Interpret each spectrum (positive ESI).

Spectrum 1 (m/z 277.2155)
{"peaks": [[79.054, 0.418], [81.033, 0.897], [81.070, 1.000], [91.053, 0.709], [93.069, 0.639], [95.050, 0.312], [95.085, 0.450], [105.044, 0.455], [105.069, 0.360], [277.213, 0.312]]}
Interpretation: Composition C18H29O2+; not identified further. Confidence 1.00. Retention 213 s.
Annotated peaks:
  79.054 = C6H7+
  81.033 = C5H5O+
  81.070 = C6H9+
  93.069 = C7H9+
  95.050 = C6H7O+
  95.085 = C7H11+
  105.069 = C8H9+

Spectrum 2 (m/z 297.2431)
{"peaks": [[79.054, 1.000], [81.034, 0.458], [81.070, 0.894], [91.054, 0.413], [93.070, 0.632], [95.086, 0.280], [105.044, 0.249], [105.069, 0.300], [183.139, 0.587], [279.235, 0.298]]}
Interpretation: Composition C18H33O3+; not identified further. Confidence 1.00. Retention 220 s.
Annotated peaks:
  79.054 = C6H7+
  81.034 = C5H5O+
  81.070 = C6H9+
  91.054 = C7H7+
  93.070 = C7H9+
  95.086 = C7H11+
  105.069 = C8H9+
  183.139 = C11H19O2+

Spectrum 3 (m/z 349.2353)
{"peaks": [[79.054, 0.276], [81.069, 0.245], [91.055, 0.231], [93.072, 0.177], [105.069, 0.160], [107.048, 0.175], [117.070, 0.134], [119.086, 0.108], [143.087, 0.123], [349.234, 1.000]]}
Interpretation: Composition C19H34NaO4+; not identified further. This ion alone may not settle the call. Confidence 0.95. Retention 212 s.
Annotated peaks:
  79.054 = C6H7+
  81.069 = C6H9+
  91.055 = C7H7+
  105.069 = C8H9+
  107.048 = C5H8NaO+
  117.070 = C9H9+
  119.086 = C9H11+
  143.087 = C11H11+
  349.234 = C19H34NaO4+ (precursor)

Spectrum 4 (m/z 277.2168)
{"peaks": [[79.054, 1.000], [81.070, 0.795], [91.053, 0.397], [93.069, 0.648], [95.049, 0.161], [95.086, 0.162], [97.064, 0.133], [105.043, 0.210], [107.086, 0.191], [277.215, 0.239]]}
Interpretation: Composition C18H29O2+; not identified further. Confidence 1.00. Retention 211 s.
Annotated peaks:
  79.054 = C6H7+
  81.070 = C6H9+
  91.053 = C7H7+
  93.069 = C7H9+
  95.049 = C6H7O+
  95.086 = C7H11+
  97.064 = C6H9O+
  107.086 = C8H11+
  277.215 = C18H29O2+ (precursor)

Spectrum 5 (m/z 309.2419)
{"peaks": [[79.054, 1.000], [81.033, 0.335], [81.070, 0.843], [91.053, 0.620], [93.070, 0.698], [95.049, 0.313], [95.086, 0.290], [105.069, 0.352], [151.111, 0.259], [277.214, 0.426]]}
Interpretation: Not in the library, but it fragments like FA 18:3;O offset by +14.0157 = +CH2. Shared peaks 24, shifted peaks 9. Ion C19H33O3+, neutral C19H32O3. Likely change: one more CH2 (methylated form or homolog). The formula is firmer than the structure. Retention 212 s.
Annotated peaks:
  79.054 = C6H7+
  81.033 = C5H5O+
  81.070 = C6H9+
  91.053 = C7H7+
  93.070 = C7H9+
  95.049 = C6H7O+
  95.086 = C7H11+
  105.069 = C8H9+
  151.111 = C10H15O+

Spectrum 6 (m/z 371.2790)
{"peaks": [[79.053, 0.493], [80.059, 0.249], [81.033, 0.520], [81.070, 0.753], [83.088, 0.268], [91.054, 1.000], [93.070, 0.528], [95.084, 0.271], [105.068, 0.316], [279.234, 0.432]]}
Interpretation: Likely formula C21H38O5 ([M+H]+, ion C21H39O5+). Confidence 0.82. Retention 210 s.
Annotated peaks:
  79.053 = C6H7+
  81.033 = C5H5O+
  81.070 = C6H9+
  91.054 = C7H7+
  93.070 = C7H9+
  95.084 = C7H11+
  279.234 = C18H31O2+ (C3H8O3 lost)

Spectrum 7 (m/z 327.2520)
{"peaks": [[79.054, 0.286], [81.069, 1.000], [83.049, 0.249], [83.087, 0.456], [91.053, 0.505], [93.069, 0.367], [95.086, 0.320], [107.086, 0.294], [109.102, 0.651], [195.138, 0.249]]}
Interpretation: Composition C19H35O4+; not identified further. Confidence 1.00. Retention 217 s.
Annotated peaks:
  79.054 = C6H7+
  81.069 = C6H9+
  83.049 = C5H7O+
  83.087 = C6H11+
  93.069 = C7H9+
  95.086 = C7H11+
  107.086 = C8H11+
  109.102 = C8H13+
  195.138 = C12H19O2+

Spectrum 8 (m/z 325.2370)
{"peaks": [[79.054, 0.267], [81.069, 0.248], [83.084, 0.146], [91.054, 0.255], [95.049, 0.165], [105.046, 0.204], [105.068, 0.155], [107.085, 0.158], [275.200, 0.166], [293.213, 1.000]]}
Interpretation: Likely formula C19H32O4 ([M+H]+, ion C19H33O4+). Confidence 0.90. Retention 229 s.
Annotated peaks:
  79.054 = C6H7+
  81.069 = C6H9+
  91.054 = C7H7+
  95.049 = C6H7O+
  107.085 = C8H11+
  275.200 = C18H27O2+ (CH6O2 lost)
  293.213 = C18H29O3+ (CH4O lost)

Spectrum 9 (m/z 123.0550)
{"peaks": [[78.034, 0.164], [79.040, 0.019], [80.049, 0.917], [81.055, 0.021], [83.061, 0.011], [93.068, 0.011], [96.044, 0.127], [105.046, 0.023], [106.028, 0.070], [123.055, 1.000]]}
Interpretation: Composition C6H7N2O+; not identified further. Likely class: Pyridines and derivatives. Confidence 1.00. Retention 236 s.
Annotated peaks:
  78.034 = C5H4N+ (CH3NO lost)
  80.049 = C5H6N+ (HNCO lost)
  96.044 = C5H6NO+ (HCN lost)
  106.028 = C6H4NO+ (NH3 lost)
  123.055 = C6H7N2O+ (precursor)

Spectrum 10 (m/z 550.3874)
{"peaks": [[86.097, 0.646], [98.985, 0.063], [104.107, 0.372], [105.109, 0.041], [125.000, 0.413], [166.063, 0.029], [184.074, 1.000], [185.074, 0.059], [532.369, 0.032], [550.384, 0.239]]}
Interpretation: Lipid: LPC 20:1 (C28H56NO7P, [M+H]+). Retention 221 s.
Annotated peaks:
  86.097 = C5H12N+
  98.985 = H4O4P+
  104.107 = C5H14NO+
  125.000 = C2H6O4P+
  550.384 = C28H57NO7P+ (precursor)

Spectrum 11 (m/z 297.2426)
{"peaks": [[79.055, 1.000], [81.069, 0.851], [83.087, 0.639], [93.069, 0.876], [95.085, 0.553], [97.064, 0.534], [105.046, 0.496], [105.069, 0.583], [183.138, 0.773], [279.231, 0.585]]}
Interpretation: Composition C18H33O3+; not identified further. Confidence 1.00. Retention 221 s.
Annotated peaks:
  79.055 = C6H7+
  81.069 = C6H9+
  93.069 = C7H9+
  95.085 = C7H11+
  97.064 = C6H9O+
  105.069 = C8H9+
  183.138 = C11H19O2+
  279.231 = C18H31O2+ (H2O lost)

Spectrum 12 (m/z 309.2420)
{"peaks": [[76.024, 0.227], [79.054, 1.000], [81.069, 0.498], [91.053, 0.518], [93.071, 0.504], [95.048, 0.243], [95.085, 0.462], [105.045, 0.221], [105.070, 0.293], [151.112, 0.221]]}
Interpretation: Composition C19H33O3+; not identified further. Likely class: Fatty Acyls. Confidence 1.00. Retention 226 s.
Annotated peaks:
  79.054 = C6H7+
  81.069 = C6H9+
  91.053 = C7H7+
  93.071 = C7H9+
  95.048 = C6H7O+
  95.085 = C7H11+
  105.070 = C8H9+
  151.112 = C10H15O+

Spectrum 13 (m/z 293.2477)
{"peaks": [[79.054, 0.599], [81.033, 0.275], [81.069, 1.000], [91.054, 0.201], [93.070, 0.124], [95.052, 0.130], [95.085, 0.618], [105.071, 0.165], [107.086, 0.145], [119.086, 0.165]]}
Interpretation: Composition C19H33O2+; not identified further. Confidence 0.99. Retention 231 s.
Annotated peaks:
  79.054 = C6H7+
  81.033 = C5H5O+
  81.069 = C6H9+
  91.054 = C7H7+
  93.070 = C7H9+
  95.085 = C7H11+
  105.071 = C8H9+
  107.086 = C8H11+
  119.086 = C9H11+

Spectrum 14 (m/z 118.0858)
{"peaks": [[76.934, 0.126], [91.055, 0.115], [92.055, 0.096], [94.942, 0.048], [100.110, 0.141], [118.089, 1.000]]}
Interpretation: Unassigned. Retention 235 s.

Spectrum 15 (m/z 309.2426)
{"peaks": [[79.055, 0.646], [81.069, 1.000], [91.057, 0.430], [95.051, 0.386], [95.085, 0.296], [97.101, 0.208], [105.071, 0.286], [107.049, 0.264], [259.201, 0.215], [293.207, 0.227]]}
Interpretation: Composition C19H33O3+; not identified further. Likely class: Fatty Acyls. Confidence 1.00. Retention 227 s.
Annotated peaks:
  79.055 = C6H7+
  81.069 = C6H9+
  95.085 = C7H11+
  97.101 = C7H13+
  105.071 = C8H9+
  107.049 = C7H7O+

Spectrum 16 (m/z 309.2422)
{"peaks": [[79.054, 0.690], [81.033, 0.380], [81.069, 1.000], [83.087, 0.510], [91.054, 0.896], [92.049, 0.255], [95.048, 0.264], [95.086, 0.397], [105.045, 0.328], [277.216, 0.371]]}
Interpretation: Composition C19H33O3+; not identified further. Likely class: Fatty Acyls. Confidence 1.00. Retention 224 s.
Annotated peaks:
  79.054 = C6H7+
  81.033 = C5H5O+
  81.069 = C6H9+
  83.087 = C6H11+
  91.054 = C7H7+
  95.086 = C7H11+
  277.216 = C18H29O2+ (CH4O lost)

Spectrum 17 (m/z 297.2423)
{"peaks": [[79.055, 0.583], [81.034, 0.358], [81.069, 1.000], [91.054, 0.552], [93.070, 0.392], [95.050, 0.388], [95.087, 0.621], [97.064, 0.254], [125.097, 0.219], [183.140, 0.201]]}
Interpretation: Composition C18H33O3+; not identified further. Confidence 1.00. Retention 222 s.
Annotated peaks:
  79.055 = C6H7+
  81.034 = C5H5O+
  81.069 = C6H9+
  91.054 = C7H7+
  93.070 = C7H9+
  95.050 = C6H7O+
  95.087 = C7H11+
  97.064 = C6H9O+
  125.097 = C8H13O+

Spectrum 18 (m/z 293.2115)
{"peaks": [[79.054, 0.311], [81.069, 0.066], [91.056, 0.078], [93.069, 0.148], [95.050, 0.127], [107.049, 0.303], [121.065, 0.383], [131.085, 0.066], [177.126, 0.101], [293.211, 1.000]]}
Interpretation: Composition C18H29O3+; not identified further. Confidence 1.00. Retention 222 s.
Annotated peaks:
  79.054 = C6H7+
  81.069 = C6H9+
  93.069 = C7H9+
  95.050 = C6H7O+
  107.049 = C7H7O+
  121.065 = C8H9O+
  131.085 = C10H11+
  177.126 = C12H17O+
  293.211 = C18H29O3+ (precursor)
Candidates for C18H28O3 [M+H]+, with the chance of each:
  15% FA 18:4+1O, CCC=CCC1C(=O)C=CC1CCCCCCCC(=O)O
  85% not listed

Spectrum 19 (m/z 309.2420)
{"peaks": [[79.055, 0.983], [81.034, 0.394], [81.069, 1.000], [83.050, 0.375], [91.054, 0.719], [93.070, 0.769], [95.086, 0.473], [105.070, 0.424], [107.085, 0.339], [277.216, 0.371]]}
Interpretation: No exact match. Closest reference: FA 18:3;O ([M+H]+ 295.2268), shifted by +14.0157 (+CH2). (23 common, 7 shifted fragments) Likely C19H32O3, observed as [M+H]+. The formula is firmer than the structure. Retention 215 s.
Annotated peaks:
  79.055 = C6H7+
  81.034 = C5H5O+
  81.069 = C6H9+
  83.050 = C5H7O+
  91.054 = C7H7+
  93.070 = C7H9+
  95.086 = C7H11+
  105.070 = C8H9+
  107.085 = C8H11+
  277.216 = C18H29O2+ (CH4O lost)

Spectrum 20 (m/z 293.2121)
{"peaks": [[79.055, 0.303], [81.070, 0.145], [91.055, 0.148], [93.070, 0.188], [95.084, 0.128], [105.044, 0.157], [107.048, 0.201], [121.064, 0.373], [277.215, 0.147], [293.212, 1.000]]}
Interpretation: Composition C18H29O3+; not identified further. Confidence 1.00. Retention 220 s.
Annotated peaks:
  79.055 = C6H7+
  81.070 = C6H9+
  91.055 = C7H7+
  93.070 = C7H9+
  107.048 = C7H7O+
  121.064 = C8H9O+
  293.212 = C18H29O3+ (precursor)

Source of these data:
Sample origin: Mus musculus
Instrument: maXis
Study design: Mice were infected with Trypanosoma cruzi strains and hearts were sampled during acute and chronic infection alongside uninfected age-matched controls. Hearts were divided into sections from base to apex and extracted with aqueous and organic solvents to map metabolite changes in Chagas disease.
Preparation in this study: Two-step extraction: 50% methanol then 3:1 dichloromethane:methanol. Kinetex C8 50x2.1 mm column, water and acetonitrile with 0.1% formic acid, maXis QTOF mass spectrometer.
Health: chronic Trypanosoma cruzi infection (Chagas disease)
Material: heart tissue
Data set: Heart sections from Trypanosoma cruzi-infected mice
